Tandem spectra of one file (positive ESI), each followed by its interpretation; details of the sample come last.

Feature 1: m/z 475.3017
475.303|999 [C26H44NaO6+ (precursor)]
401.230|211 [C22H34NaO5+]
415.281|117 [C24H40NaO4+]
341.209|15 [C20H30NaO3+]
135.080|12 [C9H11O+]
239.125|10 [C11H20NaO4+]
209.115|10 [C10H18NaO3+]
177.088|9 [C9H14NaO2+]
223.130|9 [C11H20NaO3+]
-> Ion C26H44NaO6+, likely [M+Na]+ of C26H44O6; structure open. (p = 0.97). tR 7.8 min.

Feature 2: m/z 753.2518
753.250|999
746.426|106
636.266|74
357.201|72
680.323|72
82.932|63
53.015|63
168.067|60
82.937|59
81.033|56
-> No confident match or formula. tR 7.5 min.

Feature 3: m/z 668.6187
650.608|999 [C41H80NO4+]
280.263|608 [C18H34NO+]
60.045|582 [C2H6NO+]
262.253|555 [C18H32N+]
298.274|318 [C18H36NO2+]
632.597|252 [C41H78NO3+]
263.237|153 [C18H31O+]
668.623|120 [C41H82NO5+ (precursor)]
245.226|110 [C18H29+]
370.367|98 [C23H48NO2+]
95.086|74 [C7H11+]
83.086|62 [C6H11+]
316.284|58 [C18H38NO3+]
109.101|58 [C8H13+]
81.070|52 [C6H9+]
119.086|50 [C9H11+]
133.101|47 [C10H13+]
93.070|45 [C7H9+]
69.071|44 [C5H9+]
71.086|41 [C5H11+]
614.589|41 [C41H76NO2+]
-> Ion C41H82NO5+, likely [M+H]+ of C41H81NO5; structure open. (p = 0.97). tR 7.9 min.

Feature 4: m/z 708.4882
89.060|999 [C4H9O2+]
133.086|949 [C6H13O3+]
551.329|568
277.216|550 [C18H29O2+]
495.265|526
607.392|430
57.071|422 [C4H9+]
663.453|322
233.190|305 [C16H25O+]
177.112|275 [C8H17O4+]
87.045|224 [C4H7O2+]
165.091|143 [C10H13O2+]
131.070|127 [C6H11O3+]
708.492|125 [C36H70NO12+ (precursor)]
147.081|108 [C10H11O+]
121.065|99 [C8H9O+]
321.242|91 [C20H33O3+]
691.465|88 [C36H67O12+]
175.097|88 [C8H15O4+]
221.137|65 [C10H21O5+]
209.117|64 [C12H17O3+]
259.205|61 [C18H27O+]
211.133|56 [C12H19O3+]
191.107|51 [C12H15O2+]
193.122|46 [C12H17O2+]
439.202|44
235.132|44
-> Composition C36H70NO12+; not identified further. (p = 0.99). tR 8.1 min.

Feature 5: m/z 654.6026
636.592|999 [C40H78NO4+]
60.045|690 [C2H6NO+]
262.253|598 [C18H32N+]
280.264|558 [C18H34NO+]
298.273|264 [C18H36NO2+]
618.582|240 [C40H76NO3+]
245.226|136 [C18H29+]
263.237|115 [C18H31O+]
95.086|103 [C7H11+]
356.353|94 [C22H46NO2+]
316.284|81 [C18H38NO3+]
81.070|76 [C6H9+]
90.056|71 [C3H8NO2+]
119.086|71 [C9H11+]
654.594|67
117.037|61
121.102|61 [C9H13+]
109.102|60 [C8H13+]
600.572|53 [C40H74NO2+]
250.252|49 [C17H32N+]
133.102|44 [C10H13+]
79.055|44 [C6H7+]
67.055|42 [C5H7+]
57.070|41 [C4H9+]
-> Composition C40H80NO5+; not identified further. Class: Sphingolipids. (p = 1.00). tR 7.9 min.

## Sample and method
Source: Theobroma cacao
Acquired on: Orbitrap Fusion
Study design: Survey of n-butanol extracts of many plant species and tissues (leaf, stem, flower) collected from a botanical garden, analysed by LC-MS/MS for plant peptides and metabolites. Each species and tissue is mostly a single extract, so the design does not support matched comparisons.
Material: stem
Setting: botanical garden, adult live plants
Title: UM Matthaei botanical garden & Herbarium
Tags: Plant peptides
Accession: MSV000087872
